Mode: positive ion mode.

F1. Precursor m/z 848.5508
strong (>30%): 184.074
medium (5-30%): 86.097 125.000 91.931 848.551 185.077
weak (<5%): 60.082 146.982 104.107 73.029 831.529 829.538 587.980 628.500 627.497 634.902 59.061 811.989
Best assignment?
No confident match or formula. Elutes at 10.6 min.

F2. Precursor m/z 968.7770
strong (>30%): 81.071 [C6H9+] 67.055 [C5H7+] 95.086 [C7H11+] 91.055 [C7H7+] 93.070 [C7H9+] 933.752 79.055 [C6H7+] 105.070 [C8H9+] 109.102 [C8H13+] 623.503 [C41H67O4+] 121.102 [C9H13+] 69.071 [C5H9+] 119.086 [C9H11+]
medium (5-30%): 647.503 [C43H67O4+] 131.086 [C10H11+] 133.101 [C10H13+] 107.086 [C8H11+] 83.086 [C6H11+]
What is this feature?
Tentative composition C63H102NO6+. Elutes at 15.5 min.

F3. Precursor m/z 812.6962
strong (>30%): 264.269 [C18H34N+] 184.074
medium (5-30%): 632.634 [C42H82NO2+] 794.687 [C48H92NO7+] 265.272 282.279 [C18H36NO+] 86.097 252.269 [C17H34N+] 82.066 [C5H8N+] 614.623 [C42H80NO+]
weak (<5%): 125.000 795.693 633.639 59.061 93.070 95.086 81.071 67.055
Which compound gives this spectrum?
Lipid: HexCer 18:1;O2/24:0 (C48H93NO8, [M+H]+). Elutes at 14.5 min.

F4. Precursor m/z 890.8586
strong (>30%): 591.572 [C39H75O3+] 71.086 [C5H11+] 69.071 [C5H9+] 85.102 [C6H13+] 91.929 617.586 [C41H77O3+]
medium (5-30%): 592.572 [C38H74NO3+] 83.086 [C6H11+] 97.102 [C7H13+] 95.086 [C7H11+] 81.070 [C6H9+] 589.551 91.935 619.601 [C41H79O3+] 603.534 88.112 67.055 [C5H7+] 111.117 [C8H15+]
What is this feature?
Ion formula C57H112NO5+; adduct and structure open. Confidence 0.98. Elutes at 17.5 min.

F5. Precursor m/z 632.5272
strong (>30%): 81.071 [C6H9+] 597.489 [C39H65O4+] 67.055 [C5H7+] 337.274 [C21H37O3+] 95.086 [C7H11+] 335.258 [C21H35O3+] 93.070 [C7H9+] 109.102 [C8H13+] 69.071 [C5H9+] 79.055 [C6H7+] 121.102 [C9H13+]
medium (5-30%): 107.086 [C8H11+] 135.117 [C10H15+] 598.489 [C38H64NO4+] 91.055 [C7H7+] 615.500 [C39H67O5+] 133.102 [C10H13+] 83.086 [C6H11+]
Annotation?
Ion formula C39H70NO5+; adduct and structure open. Confidence 1.00. Elutes at 12.7 min.

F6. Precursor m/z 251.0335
strong (>30%): 114.055 [C5H8NO2+] 129.996 [C4H4NO2S+] 154.991 [C5H3N2O2S+] 200.997 [C6H5N2O4S+] 157.025 [C5H5N2O4+]
medium (5-30%): 111.019 [C4H3N2O2+] 187.017 [C6H7N2O3S+] 76.040 [C2H6NO2+] 148.006 [C4H6NO3S+] 157.991 [C5H4NO3S+] 102.055 [C4H8NO2+] 233.023 [C7H9N2O5S+] 176.001 [C5H6NO4S+] 128.034 [C5H6NO3+] 125.965 [C4NO2S+] 149.023 129.012 [C4H5N2OS+] 173.002 [C5H5N2O3S+]
What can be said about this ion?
C7H11N2O6S+; most likely C7H10N2O6S as [M+H]+. No structure assigned. Confidence 0.92. Elutes at 1.6 min.

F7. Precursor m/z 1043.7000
strong (>30%): 184.074 104.108 [C5H14NO+] 522.356 1043.705 [precursor]
medium (5-30%): 86.097 [C5H12N+] 125.000 504.347 523.357
weak (<5%): 518.321 459.249 105.111 91.934 91.928 185.077 625.454 520.331 146.982 368.043
Identity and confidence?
Lipid LPC 18:1 (C26H52NO7P, [2M+H]+); chains and positions are not fixed. This ion alone may not settle the call. Confidence 0.91. Elutes at 4.0 min.

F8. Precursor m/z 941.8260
strong (>30%): 88.113 [C5H14N+] 95.086 [C7H11+] 81.071 [C6H9+] 67.055 [C5H7+]
medium (5-30%): 69.071 [C5H9+] 109.102 [C8H13+] 83.086 [C6H11+] 93.070 [C7H9+] 91.928 79.055 [C6H7+] 641.546 [C37H73N2O6+] 121.102 [C9H13+] 107.086 [C8H11+] 643.561 [C37H75N2O6+] 642.553 [C41H72NO4+] 591.534 71.086 [C5H11+] 97.101 [C7H13+]
What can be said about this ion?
Ion formula C59H109N2O6+; adduct and structure open. This ion alone may not settle the call. Confidence 0.91. Elutes at 16.6 min.

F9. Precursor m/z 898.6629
strong (>30%): 898.667 [precursor] 86.097 [C5H12N+] 184.074 146.982 [C2H5NaO4P+] 95.086 [C7H11+] 67.055 [C5H7+] 81.071 [C6H9+] 69.071 [C5H9+] 839.591 [C49H85NaO7P+]
medium (5-30%): 601.518 83.086 [C6H11+] 715.597 109.102 [C8H13+] 599.503 97.102 [C7H13+] 91.931 71.074 840.610
Identity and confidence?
Ion formula C52H94NNaO7P+; adduct and structure open. This ion alone may not settle the call. Confidence 0.92. Elutes at 13.9 min.

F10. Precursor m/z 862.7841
strong (>30%): 95.086 [C7H11+] 563.503 [C36H67O4+] 589.519 [C38H69O4+] 81.071 [C6H9+] 565.520 [C36H69O4+] 575.504 [C37H67O4+] 67.055 [C5H7+] 109.102 [C8H13+] 71.086 [C5H11+] 83.086 [C6H11+] 69.071 [C5H9+] 577.519 [C37H69O4+] 85.102 [C6H13+] 97.102 [C7H13+] 603.536 [C39H71O4+]
medium (5-30%): 121.102 [C9H13+] 135.117 [C10H15+] 123.117 [C9H15+]
What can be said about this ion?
Ion formula C54H104NO6+; adduct and structure open. Confidence 1.00. Elutes at 16.7 min.

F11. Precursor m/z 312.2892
strong (>30%): 312.290 [precursor] 280.263 [C18H34NO+] 69.071 [C5H9+] 83.086 [C6H11+] 91.932
medium (5-30%): 95.086 [C7H11+] 97.102 [C7H13+] 81.071 [C6H9+] 71.086 [C5H11+] 109.102 [C8H13+] 55.055 [C4H7+] 57.071 [C4H9+] 67.055 [C5H7+] 93.070 [C7H9+] 103.076 [C5H11O2+] 142.159 [C9H20N+] 119.086 [C9H11+] 281.270
Annotation?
Ion formula C19H38NO2+; adduct and structure open. Confidence 0.99. Elutes at 4.3 min.
Structure candidates for C19H37NO2 [M+H]+, most likely first: methyl 8-(5-hexylpyrrolidin-2-yl)octanoate, CCCCCCC1CCC(CCCCCCCC(=O)OC)N1: 0.15 | COC(=O)CCCCCCCC=CCCCCCCCCN (in silico): 0.08 | other: 0.77

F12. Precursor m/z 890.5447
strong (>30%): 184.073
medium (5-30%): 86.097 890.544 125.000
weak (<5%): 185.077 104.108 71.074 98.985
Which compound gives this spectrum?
Not annotated. Elutes at 9.8 min.

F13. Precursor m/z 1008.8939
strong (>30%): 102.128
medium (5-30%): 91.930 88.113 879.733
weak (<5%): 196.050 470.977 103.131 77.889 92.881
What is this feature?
Ion formula C65H118NO6+; adduct and structure open. Likely class: Glycerolipids. Confidence 0.95. Elutes at 16.4 min.

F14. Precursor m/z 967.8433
strong (>30%): 88.113 [C5H14N+] 81.070 [C6H9+]
medium (5-30%): 67.055 [C5H7+] 95.086 [C7H11+] 91.928 91.934 109.102 [C8H13+] 83.086 [C6H11+] 84.912 107.086 [C8H11+] 93.070 [C7H9+] 69.071 [C5H9+] 601.510 950.828 [C61H108NO6+] 79.055 [C6H7+] 102.128 [C6H16N+] 670.591 669.570
Annotation?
Ion formula C61H111N2O6+; adduct and structure open. This ion alone may not settle the call. Confidence 0.95. Elutes at 16.6 min.

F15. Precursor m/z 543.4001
strong (>30%): 59.061 [C2H7N2+]
medium (5-30%): 184.074 104.108 [C5H14NO+] 86.097 [C5H12N+]
weak (<5%): 102.128 [C6H16N+] 125.000 60.082 483.249 543.402 [precursor] 146.982 484.251 526.329 60.065 91.931
Best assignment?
Ion formula C29H55N2O7+; adduct and structure open. This ion alone may not settle the call. Confidence 0.93. Elutes at 3.4 min.

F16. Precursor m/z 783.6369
strong (>30%): 184.073
medium (5-30%): 86.097 [C5H12N+] 125.000
weak (<5%): 146.982 60.082 185.077 71.074 104.107
What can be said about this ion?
C45H88N2O6P+; most likely C45H87N2O6P as [M+H]+. No structure assigned. Confidence 0.97. Elutes at 13.0 min.

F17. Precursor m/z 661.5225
strong (>30%): 520.510 [C34H66NO2+] 264.269 [C18H34N+] 502.499 [C34H64NO+] 136.062 280.263 [C18H34NO+] 521.513
medium (5-30%): 67.055 503.500 83.086 69.071 81.071 95.086 [C7H11+] 265.273 93.071 [C7H9+] 643.517 79.055 121.102 [C9H13+] 91.932
Best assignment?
Tentative: PE-Cer 34:1;O2 (C36H73N2O6P, [M+H]+). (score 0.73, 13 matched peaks). Elutes at 12.3 min.

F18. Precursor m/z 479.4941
strong (>30%): 88.113 [C5H14N+] 479.494 [precursor] 84.081 [C5H10N+]
medium (5-30%): 58.066 [C3H8N+] 123.117 [C9H15+] 89.116 91.929
weak (<5%): 81.071 [C6H9+] 340.357 [C22H46NO+] 59.061 462.470 406.403 73.029 89.060 57.071 102.128 124.121 438.704
Annotation?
C31H63N2O+; most likely C31H62N2O as [M+H]+. No structure assigned. Confidence 0.80. Elutes at 8.6 min.
Structure candidates for C31H62N2O [M+H]+, most likely first: CCCCCCCCCCCCCCCCCCCCCC(=O)NC1CC(C)(C)NC(C)(C)C1 (in silico): 0.20 | other: 0.80

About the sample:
Species: Homo sapiens
Acquired on: Q-Exactive
Preparation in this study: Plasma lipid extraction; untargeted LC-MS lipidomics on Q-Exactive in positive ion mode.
Material: plasma
Clinical group: normal control
Method: positive mode LC-MS, Q-Exactive
Data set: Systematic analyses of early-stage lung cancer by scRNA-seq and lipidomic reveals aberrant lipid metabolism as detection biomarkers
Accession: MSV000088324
